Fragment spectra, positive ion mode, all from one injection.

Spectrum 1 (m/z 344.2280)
[89.0603:1000] [C4H9O2+] [133.0861:713] [173.0963:30] [177.1124:141] [C8H17O4+] [189.0913:33] [217.0864:48]
[219.1016:33] [235.0965:54] [239.1491:37] [245.0809:51] [245.1176:40] [263.0916:100]
[263.1276:46] [281.1019:94] [291.0861:70] [291.1225:65] [309.0968:166] [309.1330:82]
[326.1229:35] [327.1071:113] [327.1417:40] [327.2014:289] [C14H31O8+ (NH3 lost)] [344.2236:51]
Annotation?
heptaethylene glycol, OCCOCCOCCOCCOCCOCCOCCO or a close isomer (C14H30O8, [M+NH4]+). (p = 0.90). Observed at 3.3 min.
Possible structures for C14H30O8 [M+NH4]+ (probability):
  heptaethylene glycol, OCCOCCOCCOCCOCCOCCOCCO (15%)
  not listed (85%)

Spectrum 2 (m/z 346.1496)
[86.0970:308] [126.0552:124] [133.1012:136] [159.0804:144] [C11H11O+] [161.0959:149] [C11H13O+] [163.0749:121] [C10H11O2+]
[173.0961:124] [C12H13O+] [175.1114:142] [C12H15O+] [177.0908:228] [C11H13O2+] [181.0852:123] [187.1080:283] [191.0703:124]
[191.1068:164] [C12H15O2+] [195.1016:128] [C11H15O3+] [201.0917:164] [C13H13O2+] [201.1234:225] [203.1069:148] [C13H15O2+] [205.0866:270] [C12H13O3+]
[219.1015:361] [C13H15O3+] [221.1172:195] [C13H17O3+] [223.0956:148] [229.0864:130] [C14H13O3+] [237.1121:234] [C13H17O4+] [247.0968:493] [C14H15O4+ (CH9NO4 lost)]
[251.0916:220] [C13H15O5+ (C2H9NO3 lost)] [265.0718:125] [C13H13O6+ (C2H11NO2 lost)] [265.1074:780] [C14H17O5+ (CH7NO3 lost)] [269.1022:136] [C13H17O6+ (C2H7NO2 lost)] [275.0916:252] [C15H15O5+ (H9NO3 lost)] [283.0817:165] [C13H15O7+ (C2H9NO lost)]
[283.1176:482] [C14H19O6+ (CH5NO2 lost)] [293.1023:673] [C15H17O6+ (2 H2O + NH3 lost)] [293.1379:158] [311.0758:156] [311.1126:1000] [C15H19O7+ (H2O + NH3 lost)] [329.1220:531]
Identity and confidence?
The ion is C15H24NO8+. (p = 1.00). Observed at 3.3 min.

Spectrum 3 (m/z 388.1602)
[89.0603:1000] [C4H9O2+] [133.0862:681] [177.1126:158] [C8H17O4+] [189.0912:90] [C12H13O2+] [201.0911:88] [C13H13O2+] [203.1071:83] [C13H15O2+]
[215.1064:87] [C14H15O2+] [217.0860:81] [217.1222:84] [C14H17O2+] [219.1015:86] [C13H15O3+] [229.0860:85] [C14H13O3+] [233.0808:82]
[233.1173:80] [C14H17O3+] [243.1022:124] [C15H15O3+] [245.1178:106] [C15H17O3+] [247.0963:132] [C14H15O4+] [261.1125:205] [C15H17O4+] [265.1075:87] [C14H17O5+]
[271.0974:111] [C16H15O4+] [275.0916:82] [C15H15O5+] [279.1218:98] [289.1075:286] [C16H17O5+ (CH9NO4 lost)] [293.1021:91] [C15H17O6+ (C2H9NO3 lost)] [307.0816:145] [C15H15O7+ (C2H11NO2 lost)]
[307.1180:377] [C16H19O6+ (CH7NO3 lost)] [311.1125:89] [C15H19O7+ (C2H7NO2 lost)] [317.1023:193] [C17H17O6+ (H9NO3 lost)] [325.0914:138] [325.1287:233] [C16H21O7+ (CH5NO2 lost)] [335.0755:104]
[335.1128:437] [C17H19O7+ (2 H2O + NH3 lost)] [335.1487:90] [353.0859:203] [353.1234:500] [C17H21O8+ (H2O + NH3 lost)] [371.1343:193] [C17H23O9+ (NH3 lost)] [371.2275:250]
What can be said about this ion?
Likely formula C17H22O9 ([M+NH4]+, ion C17H26NO9+). (p = 1.00). Observed at 3.4 min.

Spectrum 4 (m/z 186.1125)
[86.0606:110] [C4H8NO+] [98.0605:510] [C5H8NO+ (C4H8O2 lost)] [109.0652:42] [C7H9O+ (C2H7NO2 lost)] [126.0916:143] [C7H12NO+ (C2H4O2 lost)] [140.1071:838] [C8H14NO+ (CH2O2 lost)] [168.1020:1000] [C9H14NO2+ (H2O lost)]
[186.1126:39] [C9H16NO3+ precursor]
Identity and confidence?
Likely formula C9H15NO3 ([M+H]+, ion C9H16NO3+). (p = 0.77). Observed at 3.4 min.

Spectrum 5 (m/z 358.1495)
[100.0762:632] [114.0918:142] [161.0964:119] [C11H13O+] [163.0756:113] [C10H11O2+] [171.1495:109] [173.0963:121] [C12H13O+]
[187.1117:140] [C13H15O+] [189.0909:183] [C12H13O2+] [191.1068:105] [C12H15O2+] [203.1067:178] [C13H15O2+] [212.1761:177] [215.1070:150] [C14H15O2+]
[217.0864:167] [C13H13O3+] [230.1866:221] [231.1016:286] [C14H15O3+] [233.1169:184] [C14H17O3+] [235.0971:141] [C13H15O4+] [245.0811:112] [C14H13O4+]
[249.1123:230] [C14H17O4+] [259.0971:356] [C15H15O4+ (CH9NO4 lost)] [259.1313:115] [261.1127:119] [C15H17O4+ (CH7NO4 lost)] [263.0920:132] [C14H15O5+ (C2H9NO3 lost)] [277.1076:596] [C15H17O5+ (CH7NO3 lost)]
[281.1023:114] [C14H17O6+ (C2H7NO2 lost)] [287.0919:178] [C16H15O5+ (H9NO3 lost)] [295.0822:106] [C14H15O7+ (C2H9NO lost)] [295.1183:470] [C15H19O6+ (CH5NO2 lost)] [298.2126:109] [299.1966:474]
[305.1024:558] [C16H17O6+ (2 H2O + NH3 lost)] [305.1387:196] [323.1131:1000] [C16H19O7+ (H2O + NH3 lost)] [323.1494:218] [340.2215:161] [341.1227:631]
Which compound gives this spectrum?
The ion is C16H24NO8+. (p = 1.00). Observed at 3.4 min.

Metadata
Source given for the study: environmental samples
Mass spectrometer: Q Exactive
Preparation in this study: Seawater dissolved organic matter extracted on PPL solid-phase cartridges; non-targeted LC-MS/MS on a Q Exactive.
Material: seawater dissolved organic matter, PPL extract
Extract: PPL solid-phase extraction
Setting: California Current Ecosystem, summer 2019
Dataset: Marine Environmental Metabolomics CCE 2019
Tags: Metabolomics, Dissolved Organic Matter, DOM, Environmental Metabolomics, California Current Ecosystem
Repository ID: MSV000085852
